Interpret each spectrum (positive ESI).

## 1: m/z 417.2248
417.2254		1.00 C22H34NaO6+ (precursor)
400.2185		0.02
399.2145		0.09 C22H32NaO5+ (loss of H2O)
357.2033		0.02 C20H30NaO4+ (loss of C2H4O2)
339.1927		0.02 C20H28NaO3+ (loss of C2H6O3)
272.1761		0.02
264.1654		0.02
263.1619		0.22 C14H24NaO3+
255.1500		0.01
246.1548		0.01
245.1512		0.12 C14H22NaO2+
187.0868		0.01
177.0523		0.02 C8H10NaO3+
159.0917		0.01
86.0964		0.01
Identity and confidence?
Ion C22H34NaO6+, likely [M+Na]+ of C22H34O6; structure open. Elutes at 3.6 min.

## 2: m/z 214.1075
214.1073		0.26 C10H16NO4+ (precursor)
200.0468		0.05
196.0968		0.12 C10H14NO3+ (loss of H2O)
187.0754		0.17
185.0594		0.04
179.0702		0.04 C10H11O3+ (loss of H2O + NH3)
173.1000		0.05
172.0968		1.00 C8H14NO3+ (loss of C2H2O)
159.0804		0.06
154.0861		0.03
149.0961		0.04
140.0342		0.07 C6H6NO3+ (loss of C4H10O)
128.0343		0.03
112.0757		0.04 C6H10NO+
86.0964		0.06 C5H12N+
85.0648		0.06 C5H9O+
69.0700		0.03
57.0702		0.09 C4H9+
What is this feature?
Ion C10H16NO4+, likely [M+H]+ of C10H15NO4; structure open. Elutes at 3.6 min.

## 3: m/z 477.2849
477.2848		0.71 C27H41O7+ (precursor)
460.2773		0.08
459.2738		0.37 C27H39O6+ (loss of H2O)
442.2664		0.19
441.2632		1.00 C27H37O5+ (loss of 2 H2O)
424.2562		0.09
423.2527		0.55 C27H35O4+ (loss of 3 H2O)
406.2450		0.06
405.2422		0.30 C27H33O3+ (loss of H8O4)
387.2311		0.07 C27H31O2+ (loss of H10O5)
373.2007		0.06 C22H29O5+
353.2108		0.10
335.2004		0.19
327.1954		0.09 C21H27O3+
311.2004		0.06 C21H27O2+
309.1850		0.09
199.1143		0.07
198.1125		0.06
123.0804		0.05 C8H11O+
113.0597		0.09 C6H9O2+
109.0648		0.05 C7H9O+
85.0648		0.13 C5H9O+
What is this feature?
The ion is C27H41O7+. Elutes at 3.6 min.

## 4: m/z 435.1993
435.1966		1.00 C21H32NaO8+ (precursor)
418.1911		0.04
417.1883		0.30 C21H30NaO7+ (loss of H2O)
403.2135		0.01
400.1811		0.01
399.1779		0.07
392.2129		0.01
391.2088		0.08 C20H32NaO6+ (loss of CO2)
389.1936		0.01 C20H30NaO6+ (loss of CH2O2)
379.0547		0.01
378.0497		0.01
373.1985		0.02 C20H30NaO5+ (loss of CH2O3)
360.2278		0.01
332.0589		0.01
305.1730		0.02 C16H26NaO4+
217.0855		0.01
134.0965		0.03
86.0965		0.01
58.0654		0.01
Which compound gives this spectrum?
Ion C21H32NaO8+, likely [M+Na]+ of C21H32O8; structure open. Elutes at 3.6 min.

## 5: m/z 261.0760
261.0758		0.99 C14H13O5+ (precursor)
244.0685		0.03
243.0652		0.41 C14H11O4+ (loss of H2O)
233.0808		0.32
219.0651		0.05 C12H11O4+ (loss of C2H2O)
218.0894		0.08
217.0859		1.00 C13H13O3+ (loss of CO2)
215.0703		0.23 C13H11O3+ (loss of CH2O2)
205.0859		0.04
199.0755		0.06 C13H11O2+ (loss of CH2O3)
191.0703		0.03 C11H11O3+ (loss of C3H2O2)
189.0910		0.07
187.0754		0.14 C12H11O2+ (loss of C2H2O3)
Best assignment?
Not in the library, but it fragments like Genoketide A1 (CC(=O)Cc1cc2cccc(O)c2c(O)c1C(C)=O) offset by +1.9793 = +O -CH2. Likely C14H12O5, observed as [M+H]+. The scaffold is a hypothesis. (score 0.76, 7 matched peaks). Elutes at 3.6 min.

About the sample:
Species: Alternaria
Mass spectrometer: Q Exactive
Study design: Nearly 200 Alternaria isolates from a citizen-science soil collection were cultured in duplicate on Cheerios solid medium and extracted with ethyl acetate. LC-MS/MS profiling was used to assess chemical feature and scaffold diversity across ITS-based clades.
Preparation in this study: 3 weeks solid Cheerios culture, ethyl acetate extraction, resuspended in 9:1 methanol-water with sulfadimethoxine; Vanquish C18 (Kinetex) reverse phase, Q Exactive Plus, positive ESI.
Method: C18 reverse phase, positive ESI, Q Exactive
Time: 3 weeks
Material: fungal culture extract
Extract: ethyl acetate
Dataset: Chemical and Genetic Fungal Diversity
